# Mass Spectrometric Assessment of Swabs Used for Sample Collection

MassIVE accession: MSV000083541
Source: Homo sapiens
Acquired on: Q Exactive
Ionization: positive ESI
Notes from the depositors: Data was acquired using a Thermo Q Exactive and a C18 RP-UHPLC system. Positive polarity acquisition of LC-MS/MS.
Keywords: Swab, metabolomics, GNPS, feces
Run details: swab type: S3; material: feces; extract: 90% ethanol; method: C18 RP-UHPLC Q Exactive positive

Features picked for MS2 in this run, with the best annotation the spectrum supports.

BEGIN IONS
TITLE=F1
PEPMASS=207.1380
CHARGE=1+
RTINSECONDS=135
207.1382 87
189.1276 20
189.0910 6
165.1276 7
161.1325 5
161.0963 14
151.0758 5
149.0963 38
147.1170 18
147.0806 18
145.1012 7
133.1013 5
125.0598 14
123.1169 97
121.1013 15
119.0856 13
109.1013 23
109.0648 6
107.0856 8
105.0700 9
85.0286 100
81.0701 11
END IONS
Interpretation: Composition C13H19O2+; not identified further. Estimated probability 0.99.
Assigned peaks: 207.1382: C13H19O2+ (precursor); 189.1276: C13H17O+ (H2O lost); 165.1276: C11H17O+ (C2H2O lost); 161.1325: C12H17+ (CH2O2 lost); 161.0963: C11H13O+ (C2H6O lost); 151.0758: C9H11O2+ (C4H8 lost); 149.0963: C10H13O+ (C3H6O lost); 147.1170: C11H15+ (C2H4O2 lost); 147.0806: C10H11O+ (C3H8O lost); 145.1012: C11H13+ (C2H6O2 lost); 133.1013: C10H13+ (C3H6O2 lost); 125.0598: C7H9O2+ (C6H10 lost); 123.1169: C9H15+ (C4H4O2 lost); 119.0856: C9H11+ (C4H8O2 lost); 109.1013: C8H13+ (C5H6O2 lost); 109.0648: C7H9O+ (C6H10O lost); 107.0856: C8H11+ (C5H8O2 lost); 105.0700: C8H9+ (C5H10O2 lost); 85.0286: C4H5O2+ (C9H14 lost); 81.0701: C6H9+ (C7H10O2 lost)

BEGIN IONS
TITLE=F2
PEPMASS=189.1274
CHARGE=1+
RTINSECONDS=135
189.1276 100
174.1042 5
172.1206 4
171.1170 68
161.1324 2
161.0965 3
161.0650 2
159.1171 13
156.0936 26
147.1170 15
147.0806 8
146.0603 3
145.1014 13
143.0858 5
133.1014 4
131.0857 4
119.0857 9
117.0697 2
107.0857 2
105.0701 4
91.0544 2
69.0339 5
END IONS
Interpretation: Composition C13H17O+; not identified further. Estimated probability 1.00.
Assigned peaks: 189.1276: C13H17O+ (precursor); 171.1170: C13H15+ (H2O lost); 161.0965: C11H13O+ (C2H4 lost); 159.1171: C12H15+ (CH2O lost); 156.0936: C12H12+•; 147.1170: C11H15+ (C2H2O lost); 147.0806: C10H11O+ (C3H6 lost); 145.1014: C11H13+ (C2H4O lost); 143.0858: C11H11+ (C2H6O lost); 133.1014: C10H13+ (C3H4O lost); 131.0857: C10H11+ (C3H6O lost); 119.0857: C9H11+ (C4H6O lost); 105.0701: C8H9+ (C5H8O lost); 69.0339: C4H5O+ (C9H12 lost)

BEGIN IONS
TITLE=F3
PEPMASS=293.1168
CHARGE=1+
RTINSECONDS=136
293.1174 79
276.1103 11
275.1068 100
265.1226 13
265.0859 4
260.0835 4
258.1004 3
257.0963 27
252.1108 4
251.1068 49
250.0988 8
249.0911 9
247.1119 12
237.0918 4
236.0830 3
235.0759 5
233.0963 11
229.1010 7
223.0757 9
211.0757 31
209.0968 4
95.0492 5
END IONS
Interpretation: Composition C19H17O3+; not identified further. Estimated probability 1.00.
Chance of each structure for C19H16O3 [M+H]+: O=C1C=CC=Cc2ccc(O)c(c2)-c2cc(ccc2O)CC1 (in silico) 0.13; O=C1C=CC=CCc2ccc(O)c(c2)-c2cc(ccc2O)C1 (in silico) 0.04; not listed 0.83
Assigned peaks: 293.1174: C19H17O3+ (precursor); 275.1068: C19H15O2+ (H2O lost); 265.1226: C18H17O2+ (CO lost); 257.0963: C19H13O+ (2 H2O lost); 251.1068: C17H15O2+ (C2H2O lost); 249.0911: C17H13O2+ (C2H4O lost); 247.1119: C18H15O+ (CH2O2 lost); 235.0759: C16H11O2+ (C3H6O lost); 233.0963: C17H13O+ (C2H4O2 lost); 229.1010: C18H13+ (CH2O2 + H2O lost); 223.0757: C15H11O2+ (C4H6O lost); 211.0757: C14H11O2+ (C5H6O lost); 95.0492: C6H7O+ (C13H10O2 lost)

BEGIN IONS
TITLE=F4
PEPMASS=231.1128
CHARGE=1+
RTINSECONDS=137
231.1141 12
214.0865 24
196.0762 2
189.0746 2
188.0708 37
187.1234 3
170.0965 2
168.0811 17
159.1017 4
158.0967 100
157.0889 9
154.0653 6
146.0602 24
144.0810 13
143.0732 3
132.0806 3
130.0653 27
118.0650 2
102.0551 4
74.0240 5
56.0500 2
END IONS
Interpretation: Tetrahydroharman-3-carboxylic acid, C13H14N2O2, [M+H]+, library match (level 2). SMILES CC1NC(C(=O)O)Cc2c1[nH]c1ccccc21. Compound class: Alkaloids and derivatives > Harmala alkaloids.
Assigned peaks: 231.1141: C13H15N2O2+ (precursor); 214.0865: C13H12NO2+ (NH3 lost); 196.0762: C13H10NO+ (H2O + NH3 lost); 188.0708: C11H10NO2+ (C2H5N lost); 187.1234: C12H15N2+ (CO2 lost); 170.0965: C12H12N+ (CH3NO2 lost); 168.0811: C12H10N+ (CH5NO2 lost); 158.0967: C11H12N+ (C2H3NO2 lost); 154.0653: C11H8N+ (C2H7NO2 lost); 146.0602: C9H8NO+ (C4H7NO lost); 144.0810: C10H10N+ (C3H5NO2 lost); 132.0806: C9H10N+ (C4H5NO2 lost); 130.0653: C9H8N+ indolylmethyl (quinolinium); 118.0650: C8H8N+ (C5H7NO2 lost); 102.0551: C4H8NO2+ (C9H7N lost); 74.0240: C2H4NO2+ (C11H11N lost); 56.0500: C3H6N+ (C10H9NO2 lost)

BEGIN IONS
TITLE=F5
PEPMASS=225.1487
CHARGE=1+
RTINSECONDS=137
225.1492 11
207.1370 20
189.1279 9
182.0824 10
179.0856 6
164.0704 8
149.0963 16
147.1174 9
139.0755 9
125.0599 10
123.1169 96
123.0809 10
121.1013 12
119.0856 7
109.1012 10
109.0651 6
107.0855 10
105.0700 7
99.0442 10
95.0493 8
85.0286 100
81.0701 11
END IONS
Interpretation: Composition C13H21O3+; not identified further. Estimated probability 1.00.
Assigned peaks: 225.1492: C13H21O3+ (precursor); 189.1279: C13H17O+ (2 H2O lost); 149.0963: C10H13O+ (C3H8O2 lost); 147.1174: C11H15+ (C2H6O3 lost); 139.0755: C8H11O2+ (C5H10O lost); 125.0599: C7H9O2+ (C6H12O lost); 123.1169: C9H15+ (C4H6O3 lost); 123.0809: C8H11O+ (C5H10O2 lost); 119.0856: C9H11+ (C4H10O3 lost); 109.1012: C8H13+ (C5H8O3 lost); 109.0651: C7H9O+ (C6H12O2 lost); 107.0855: C8H11+ (C5H10O3 lost); 105.0700: C8H9+ (C5H12O3 lost); 99.0442: C5H7O2+ (C8H14O lost); 95.0493: C6H7O+ (C7H14O2 lost); 85.0286: C4H5O2+ (C9H16O lost); 81.0701: C6H9+ (C7H12O3 lost)

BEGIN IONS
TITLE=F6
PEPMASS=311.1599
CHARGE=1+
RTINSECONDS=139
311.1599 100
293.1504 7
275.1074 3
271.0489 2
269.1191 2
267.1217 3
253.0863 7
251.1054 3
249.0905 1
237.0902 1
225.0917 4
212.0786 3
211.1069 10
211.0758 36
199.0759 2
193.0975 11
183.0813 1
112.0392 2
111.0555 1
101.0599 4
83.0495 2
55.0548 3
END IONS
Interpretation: Level 4: C15H22N2O5 | [M+H]+.
Assigned peaks: 311.1599: C15H23N2O5+ (precursor); 293.1504: C15H21N2O4+ (H2O lost); 211.1069: C10H15N2O3+ (C5H8O2 lost); 211.0758: C14H11O2+ (CH12N2O3 lost); 199.0759: C13H11O2+ (C2H12N2O3 lost); 193.0975: C10H13N2O2+ (C5H10O3 lost); 112.0392: C5H6NO2+ (C10H17NO3 lost); 101.0599: C5H9O2+; 83.0495: C5H7O+; 55.0548: C4H7+

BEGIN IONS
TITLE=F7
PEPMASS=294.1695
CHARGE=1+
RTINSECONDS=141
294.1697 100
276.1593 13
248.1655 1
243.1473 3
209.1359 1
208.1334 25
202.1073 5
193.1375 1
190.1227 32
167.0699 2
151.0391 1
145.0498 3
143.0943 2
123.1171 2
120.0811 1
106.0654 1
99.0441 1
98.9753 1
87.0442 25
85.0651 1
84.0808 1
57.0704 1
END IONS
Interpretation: Composition C16H24NO4+; not identified further. Estimated probability 0.98.
Assigned peaks: 294.1697: C16H24NO4+ (precursor); 276.1593: C16H22NO3+ (H2O lost); 208.1334: C12H18NO2+ (C4H6O2 lost); 202.1073: C9H16NO4+ (C7H8 lost); 190.1227: C12H16NO+ (C4H8O3 lost); 167.0699: C9H11O3+ (C7H13NO lost); 145.0498: C6H9O4+ (C10H15N lost); 123.1171: C9H15+ (C7H9NO4 lost); 87.0442: C4H7O2+; 85.0651: C5H9O+

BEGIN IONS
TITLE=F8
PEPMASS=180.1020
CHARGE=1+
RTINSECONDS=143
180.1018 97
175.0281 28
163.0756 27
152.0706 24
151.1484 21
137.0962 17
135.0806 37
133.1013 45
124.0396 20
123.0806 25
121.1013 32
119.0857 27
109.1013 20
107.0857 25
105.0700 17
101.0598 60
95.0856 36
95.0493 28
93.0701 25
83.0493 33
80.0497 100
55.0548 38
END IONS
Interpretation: Composition C10H14NO2+; not identified further. Estimated probability 0.99.
Chance of each structure for C10H14NO2 [M]+: carboxybutylpyridinium, O=C(O)CCCC[n+]1ccccc1 0.12; not listed 0.88
Assigned peaks: 180.1018: C10H14NO2+ (precursor); 163.0756: C10H11O2+ (NH3 lost); 152.0706: C8H10NO2+ (C2H4 lost); 137.0962: C9H13O+ (HNCO lost); 135.0806: C9H11O+ (CH3NO lost); 124.0396: C6H6NO2+ (C4H8 lost); 123.0806: C8H11O+ (C2H3NO lost); 119.0857: C9H11+ (CH3NO2 lost); 109.1013: C8H13+ (C2HNO2 lost); 107.0857: C8H11+ (C2H3NO2 lost); 105.0700: C8H9+ (C2H5NO2 lost); 101.0598: C5H9O2+ (C5H5N lost); 95.0856: C7H11+ (C3H3NO2 lost); 95.0493: C6H7O+ (C4H7NO lost); 93.0701: C7H9+ (C3H5NO2 lost); 83.0493: C5H7O+ (C5H7NO lost); 80.0497: C5H6N+ (C5H8O2 lost); 55.0548: C4H7+ (C6H7NO2 lost)

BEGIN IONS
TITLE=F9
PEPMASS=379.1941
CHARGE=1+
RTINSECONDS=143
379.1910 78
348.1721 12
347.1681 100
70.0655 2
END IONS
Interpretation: No confident match or formula.

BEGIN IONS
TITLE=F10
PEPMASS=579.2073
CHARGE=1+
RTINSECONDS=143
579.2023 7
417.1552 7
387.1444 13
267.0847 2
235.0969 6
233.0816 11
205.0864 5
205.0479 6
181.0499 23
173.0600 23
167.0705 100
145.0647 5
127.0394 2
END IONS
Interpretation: Composition C28H35O13+; not identified further. Class: Lignan glycosides. Estimated probability 1.00.
Chance of each structure for C28H36O14 [M+H-H2O]+: COc1cc(C2OCC3(OC4OC(CO)C(O)C(O)C4O)C(c4cc(OC)c(O)c(OC)c4)OCC23)cc(OC)c1O 0.15; not listed 0.85
Assigned peaks: 579.2023: C28H35O13+ (precursor); 417.1552: C22H25O8+ (C6H10O5 lost); 387.1444: C21H23O7+ (C7H12O6 lost); 235.0969: C13H15O4+; 233.0816: C13H13O4+; 205.0864: C12H13O3+; 181.0499: C9H9O4+; 173.0600: C11H9O2+; 167.0705: C9H11O3+; 145.0647: C10H9O+

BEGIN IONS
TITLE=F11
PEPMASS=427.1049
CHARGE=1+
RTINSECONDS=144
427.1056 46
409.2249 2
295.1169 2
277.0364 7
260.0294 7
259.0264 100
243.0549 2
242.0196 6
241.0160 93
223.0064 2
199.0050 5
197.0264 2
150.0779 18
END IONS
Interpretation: No annotation.

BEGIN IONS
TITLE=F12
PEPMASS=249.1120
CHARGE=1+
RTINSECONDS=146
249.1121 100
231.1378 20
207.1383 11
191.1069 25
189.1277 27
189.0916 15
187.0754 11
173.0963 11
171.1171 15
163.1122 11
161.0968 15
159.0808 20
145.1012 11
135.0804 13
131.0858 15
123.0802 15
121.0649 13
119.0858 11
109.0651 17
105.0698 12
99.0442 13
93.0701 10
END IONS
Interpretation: Composition C14H17O4+; not identified further. Estimated probability 1.00.
Assigned peaks: 249.1121: C14H17O4+ (precursor); 191.1069: C12H15O2+ (C2H2O2 lost); 189.0916: C12H13O2+ (C2H4O2 lost); 187.0754: C12H11O2+ (C2H6O2 lost); 173.0963: C12H13O+ (C2H4O3 lost); 171.1171: C13H15+ (CH2O4 lost); 163.1122: C11H15O+ (C3H2O3 lost); 161.0968: C11H13O+ (C3H4O3 lost); 159.0808: C11H11O+ (C3H6O3 lost); 145.1012: C11H13+ (C3H4O4 lost); 135.0804: C9H11O+ (C5H6O3 lost); 131.0858: C10H11+ (C4H6O4 lost); 123.0802: C8H11O+ (C6H6O3 lost); 121.0649: C8H9O+ (C6H8O3 lost); 119.0858: C9H11+ (C5H6O4 lost); 109.0651: C7H9O+ (C7H8O3 lost); 105.0698: C8H9+ (C6H8O4 lost); 99.0442: C5H7O2+ (C9H10O2 lost); 93.0701: C7H9+ (C7H8O4 lost)

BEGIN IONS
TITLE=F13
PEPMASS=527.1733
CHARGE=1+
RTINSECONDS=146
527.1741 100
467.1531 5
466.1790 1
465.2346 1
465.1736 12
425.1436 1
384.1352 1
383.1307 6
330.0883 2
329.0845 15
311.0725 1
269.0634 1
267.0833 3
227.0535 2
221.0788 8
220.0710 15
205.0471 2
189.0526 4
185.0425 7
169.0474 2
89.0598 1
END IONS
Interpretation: Likely formula C22H32O13 ([M+Na]+, ion C22H32NaO13+). Class: Saccharolipids. Estimated probability 0.98.
Chance of each structure for C22H32O13 [M+Na]+: COc1cc(CCO)cc(OC)c1OC1OC(COC(=O)CC(C)(O)CC(=O)O)C(O)C(O)C1O (in silico) 0.10; COc1cc(CC(O)CO)ccc1OC1OC(COC(=O)CC(C)(O)CC(=O)O)C(O)C(O)C1O (in silico) 0.04; not listed 0.86
Assigned peaks: 527.1741: C22H32NaO13+ (precursor); 467.1531: C20H28NaO11+ (C2H4O2 lost); 465.1736: C21H30NaO10+ (CH2O3 lost); 383.1307: C16H24NaO9+ (C6H8O4 lost); 329.0845: C12H18NaO9+ (C10H14O4 lost); 269.0634: C10H14NaO7+; 267.0833: C11H16NaO6+; 227.0535: C8H12NaO6+; 221.0788: C10H14NaO4+; 220.0710: C10H13NaO4+•; 205.0471: C9H10NaO4+; 189.0526: C9H10NaO3+; 185.0425: C6H10NaO5+; 169.0474: C6H10NaO4+; 89.0598: C4H9O2+

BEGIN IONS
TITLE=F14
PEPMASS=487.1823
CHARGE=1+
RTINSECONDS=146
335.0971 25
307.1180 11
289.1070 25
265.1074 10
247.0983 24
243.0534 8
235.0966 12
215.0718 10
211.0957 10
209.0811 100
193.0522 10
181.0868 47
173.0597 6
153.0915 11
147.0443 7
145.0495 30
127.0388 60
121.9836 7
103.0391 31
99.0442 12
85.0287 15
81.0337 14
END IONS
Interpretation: Composition C22H31O12+; not identified further. Estimated probability 0.98.
Assigned peaks: 335.0971: C13H19O10+ (C9H12O2 lost); 307.1180: C16H19O6+ (C6H12O6 lost); 289.1070: C16H17O5+ (C6H14O7 lost); 265.1074: C14H17O5+; 235.0966: C13H15O4+; 211.0957: C11H15O4+; 209.0811: C11H13O4+; 181.0868: C10H13O3+; 173.0597: C11H9O2+; 153.0915: C9H13O2+; 147.0443: C9H7O2+; 145.0495: C6H9O4+; 127.0388: C6H7O3+; 103.0391: C4H7O3+; 99.0442: C5H7O2+; 85.0287: C4H5O2+; 81.0337: C5H5O+

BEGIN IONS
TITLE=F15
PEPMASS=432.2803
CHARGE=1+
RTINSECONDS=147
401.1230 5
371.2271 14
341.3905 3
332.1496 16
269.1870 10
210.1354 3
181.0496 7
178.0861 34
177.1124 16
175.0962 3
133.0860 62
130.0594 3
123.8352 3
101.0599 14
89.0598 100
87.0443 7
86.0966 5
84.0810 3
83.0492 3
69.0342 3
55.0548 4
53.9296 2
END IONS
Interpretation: Composition C18H42NO10+; not identified further. Class: Organooxygen compounds. Estimated probability 1.00.
Assigned peaks: 371.2271: C16H35O9+ (C2H7NO lost); 181.0496: C9H9O4+; 178.0861: C10H12NO2+; 177.1124: C8H17O4+; 133.0860: C6H13O3+; 101.0599: C5H9O2+; 89.0598: C4H9O2+; 87.0443: C4H7O2+; 55.0548: C4H7+

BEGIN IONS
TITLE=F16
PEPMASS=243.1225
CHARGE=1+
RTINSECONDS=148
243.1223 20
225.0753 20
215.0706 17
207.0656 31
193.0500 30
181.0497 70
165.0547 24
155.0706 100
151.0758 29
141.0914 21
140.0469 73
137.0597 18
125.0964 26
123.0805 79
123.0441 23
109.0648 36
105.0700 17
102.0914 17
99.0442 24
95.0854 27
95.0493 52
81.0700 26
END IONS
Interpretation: Composition C12H19O5+; not identified further. Estimated probability 0.99.
Assigned peaks: 243.1223: C12H19O5+ (precursor); 181.0497: C9H9O4+ (C3H10O lost); 165.0547: C9H9O3+ (C3H10O2 lost); 155.0706: C8H11O3+ (C4H8O2 lost); 151.0758: C9H11O2+ (C3H8O3 lost); 141.0914: C8H13O2+ (C4H6O3 lost); 140.0469: C7H8O3+•; 137.0597: C8H9O2+ (C4H10O3 lost); 123.0805: C8H11O+ (C4H8O4 lost); 123.0441: C7H7O2+ (C5H12O3 lost); 109.0648: C7H9O+ (C5H10O4 lost); 105.0700: C8H9+ (C4H10O5 lost); 99.0442: C5H7O2+ (C7H12O3 lost); 95.0854: C7H11+ (C5H8O5 lost); 95.0493: C6H7O+ (C6H12O4 lost); 81.0700: C6H9+ (C6H10O5 lost)

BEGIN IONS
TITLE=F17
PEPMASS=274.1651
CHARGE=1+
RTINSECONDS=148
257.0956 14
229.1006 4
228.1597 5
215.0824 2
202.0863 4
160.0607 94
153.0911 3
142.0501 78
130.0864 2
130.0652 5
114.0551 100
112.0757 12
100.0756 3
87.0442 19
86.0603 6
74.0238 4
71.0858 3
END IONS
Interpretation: Likely formula C13H23NO5 ([M+H]+, ion C13H24NO5+). Estimated probability 0.98.
Chance of each structure for C13H23NO5 [M+H]+: CCCCCC(=O)CC(NCCCC(=O)O)C(=O)O (in silico) 0.21; not listed 0.79
Assigned peaks: 228.1597: C12H22NO3+ (CH2O2 lost); 160.0607: C6H10NO4+ (C7H14O lost); 142.0501: C6H8NO3+ (C7H16O2 lost); 130.0652: C9H8N+ (C4H16O5 lost); 114.0551: C5H8NO2+ (C8H16O3 lost); 112.0757: C6H10NO+ (C7H14O4 lost); 87.0442: C4H7O2+ (C9H17NO3 lost); 86.0603: C4H8NO+ (C9H16O4 lost)

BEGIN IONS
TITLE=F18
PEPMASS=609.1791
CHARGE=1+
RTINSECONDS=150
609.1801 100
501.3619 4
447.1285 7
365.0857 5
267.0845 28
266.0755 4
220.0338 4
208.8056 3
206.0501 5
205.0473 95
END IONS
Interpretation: Likely formula C26H34O15 ([M+Na]+, ion C26H34NaO15+). Estimated probability 0.96.
Chance of each structure for C26H34O15 [M+Na]+: COc1cc(C(=O)OCC2OC(OC(CO)C(O)c3cc(OC)c(O)c(OC)c3)C(O)C(O)C2O)cc(OC)c1O 0.22; COc1cc(C(=O)OCC2OC(Oc3c(OC)cc(C(O)C(O)CO)cc3OC)C(O)C(O)C2O)cc(OC)c1O (in silico) 0.15; not listed 0.63
Assigned peaks: 609.1801: C26H34NaO15+ (precursor); 267.0845: C11H16NaO6+; 205.0473: C9H10NaO4+

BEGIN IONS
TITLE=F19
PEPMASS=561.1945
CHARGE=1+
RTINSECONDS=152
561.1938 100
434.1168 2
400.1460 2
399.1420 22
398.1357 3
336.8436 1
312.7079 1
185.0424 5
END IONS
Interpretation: Likely formula C26H34O12 ([M+Na]+, ion C26H34NaO12+). Estimated probability 0.97.
Assigned peaks: 561.1938: C26H34NaO12+ (precursor); 399.1420: C20H24NaO7+ (C6H10O5 lost); 398.1357: C20H23NaO7+•; 185.0424: C6H10NaO5+

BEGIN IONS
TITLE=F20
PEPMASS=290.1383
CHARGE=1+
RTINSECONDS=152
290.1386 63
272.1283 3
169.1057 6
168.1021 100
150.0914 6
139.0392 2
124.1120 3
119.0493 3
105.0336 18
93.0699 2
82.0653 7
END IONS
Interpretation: Putatively Benzoylecgonine (C16H19NO4, [M+H]+): CN1C2CCC1C(C(=O)O)C(OC(=O)c1ccccc1)C2. (Benzene and substituted derivatives).
Assigned peaks: 290.1386: C16H20NO4+ (precursor); 272.1283: C16H18NO3+ (H2O lost); 168.1021: C9H14NO2+ (C7H6O2 lost); 150.0914: C9H12NO+ (C7H8O3 lost); 124.1120: C8H14N+ (C8H6O4 lost); 119.0493: C8H7O+ (C8H13NO3 lost); 105.0336: C7H5O+ benzoyl; 93.0699: C7H9+ (C9H11NO4 lost); 82.0653: C5H8N+

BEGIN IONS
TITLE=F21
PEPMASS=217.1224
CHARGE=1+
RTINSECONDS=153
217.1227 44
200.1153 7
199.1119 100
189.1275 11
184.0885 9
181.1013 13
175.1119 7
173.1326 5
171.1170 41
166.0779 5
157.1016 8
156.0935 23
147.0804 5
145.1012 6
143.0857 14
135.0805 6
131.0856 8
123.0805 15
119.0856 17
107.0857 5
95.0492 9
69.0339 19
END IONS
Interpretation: Composition C14H17O2+; not identified further. Estimated probability 1.00.
Assigned peaks: 217.1227: C14H17O2+ (precursor); 199.1119: C14H15O+ (H2O lost); 189.1275: C13H17O+ (CO lost); 181.1013: C14H13+ (2 H2O lost); 175.1119: C12H15O+ (C2H2O lost); 173.1326: C13H17+ (CO2 lost); 171.1170: C13H15+ (CH2O2 lost); 157.1016: C12H13+ (C2H4O2 lost); 156.0935: C12H12+•; 147.0804: C10H11O+ (C4H6O lost); 145.1012: C11H13+ (C3H4O2 lost); 143.0857: C11H11+ (C3H6O2 lost); 135.0805: C9H11O+ (C5H6O lost); 131.0856: C10H11+ (C4H6O2 lost); 123.0805: C8H11O+ (C6H6O lost); 119.0856: C9H11+ (C5H6O2 lost); 107.0857: C8H11+ (C6H6O2 lost); 95.0492: C6H7O+ (C8H10O lost); 69.0339: C4H5O+ (C10H12O lost)

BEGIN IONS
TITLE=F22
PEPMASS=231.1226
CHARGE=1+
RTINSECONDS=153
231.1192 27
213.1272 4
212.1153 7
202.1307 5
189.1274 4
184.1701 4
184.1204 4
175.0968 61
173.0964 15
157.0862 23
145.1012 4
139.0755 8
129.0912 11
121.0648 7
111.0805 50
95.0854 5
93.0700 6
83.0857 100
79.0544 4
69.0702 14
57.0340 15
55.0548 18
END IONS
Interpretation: Composition C11H19O5+; not identified further. Estimated probability 0.99.
Chance of each structure for C11H18O5 [M+H]+: 8-(oxiran-2-ylmethoxy)-8-oxooctanoic acid, O=C(O)CCCCCCC(=O)OCC1CO1 0.24; O=C1CCCCCCC(=O)OC(CO)CO1 (in silico) 0.03; not listed 0.73
Assigned peaks: 175.0968: C8H15O4+ (C3H4O lost); 157.0862: C8H13O3+ (C3H6O2 lost); 139.0755: C8H11O2+ (C3H8O3 lost); 129.0912: C7H13O2+ (C4H6O3 lost); 121.0648: C8H9O+ (C3H10O4 lost); 111.0805: C7H11O+ (C4H8O4 lost); 95.0854: C7H11+ (C4H8O5 lost); 93.0700: C7H9+ (C4H10O5 lost); 83.0857: C6H11+ (C5H8O5 lost); 69.0702: C5H9+ (C6H10O5 lost); 57.0340: C3H5O+ (C8H14O4 lost); 55.0548: C4H7+ (C7H12O5 lost)

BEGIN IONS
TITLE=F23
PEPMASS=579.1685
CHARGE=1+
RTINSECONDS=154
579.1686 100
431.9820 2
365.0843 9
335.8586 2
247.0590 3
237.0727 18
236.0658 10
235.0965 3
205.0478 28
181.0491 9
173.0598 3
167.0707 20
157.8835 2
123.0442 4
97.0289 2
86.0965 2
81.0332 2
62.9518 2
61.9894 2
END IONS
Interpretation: Likely formula C25H32O14 ([M+Na]+, ion C25H32NaO14+). Class: Tannins. Estimated probability 0.94.
Chance of each structure for C25H32O14 [M+Na]+: COc1cc(C(O)C(O)CO)ccc1OC1OC(COC(=O)c2cc(OC)c(O)c(OC)c2)C(O)C(O)C1O (in silico) 0.15; COc1cc(C(=O)OCC2OC(Oc3c(OC)cc(C(O)CO)cc3OC)C(O)C(O)C2O)cc(OC)c1O (in silico) 0.03; not listed 0.82
Assigned peaks: 579.1686: C25H32NaO14+ (precursor); 365.0843: C15H18NaO9+; 247.0590: C11H12NaO5+; 237.0727: C10H14NaO5+; 236.0658: C10H13NaO5+•; 235.0965: C13H15O4+; 205.0478: C9H10NaO4+; 181.0491: C9H9O4+; 173.0598: C11H9O2+; 167.0707: C9H11O3+; 123.0442: C7H7O2+; 97.0289: C5H5O2+; 81.0332: C5H5O+

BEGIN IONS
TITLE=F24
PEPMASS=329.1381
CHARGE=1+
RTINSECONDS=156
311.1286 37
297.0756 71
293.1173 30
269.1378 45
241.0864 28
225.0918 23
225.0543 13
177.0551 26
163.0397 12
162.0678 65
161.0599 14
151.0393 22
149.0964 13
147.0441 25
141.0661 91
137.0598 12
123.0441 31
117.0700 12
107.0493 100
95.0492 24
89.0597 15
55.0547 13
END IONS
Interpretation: Composition C19H21O5+; not identified further. Estimated probability 0.99.
Assigned peaks: 311.1286: C19H19O4+ (H2O lost); 293.1173: C19H17O3+ (2 H2O lost); 241.0864: C15H13O3+ (C4H8O2 lost); 225.0918: C15H13O2+ (C4H8O3 lost); 225.0543: C14H9O3+ (C5H12O2 lost); 177.0551: C10H9O3+ (C9H12O2 lost); 163.0397: C9H7O3+ (C10H14O2 lost); 162.0678: C10H10O2+•; 161.0599: C10H9O2+ (C9H12O3 lost); 151.0393: C8H7O3+ (C11H14O2 lost); 149.0964: C10H13O+ (C9H8O4 lost); 147.0441: C9H7O2+ (C10H14O3 lost); 137.0598: C8H9O2+ (C11H12O3 lost); 123.0441: C7H7O2+; 117.0700: C9H9+; 107.0493: C7H7O+; 95.0492: C6H7O+; 55.0547: C4H7+

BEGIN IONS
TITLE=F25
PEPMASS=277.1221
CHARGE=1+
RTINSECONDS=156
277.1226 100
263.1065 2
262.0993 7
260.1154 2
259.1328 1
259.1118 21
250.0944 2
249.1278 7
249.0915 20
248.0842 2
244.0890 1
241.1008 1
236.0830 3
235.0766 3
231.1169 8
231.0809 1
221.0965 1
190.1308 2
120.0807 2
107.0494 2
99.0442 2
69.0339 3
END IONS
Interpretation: Precursor ion composition C19H17O2+; no structure assigned.
Assigned peaks: 277.1226: C19H17O2+ (precursor); 263.1065: C18H15O2+ (CH2 lost); 262.0993: C18H14O2+•; 259.1118: C19H15O+ (H2O lost); 249.1278: C18H17O+ (CO lost); 249.0915: C17H13O2+ (C2H4 lost); 241.1008: C19H13+ (2 H2O lost); 236.0830: C16H12O2+•; 235.0766: C16H11O2+ (C3H6 lost); 231.1169: C18H15+ (CH2O2 lost); 231.0809: C17H11O+ (C2H6O lost); 221.0965: C16H13O+ (C3H4O lost); 107.0494: C7H7O+ (C12H10O lost); 99.0442: C5H7O2+ (C14H10 lost); 69.0339: C4H5O+
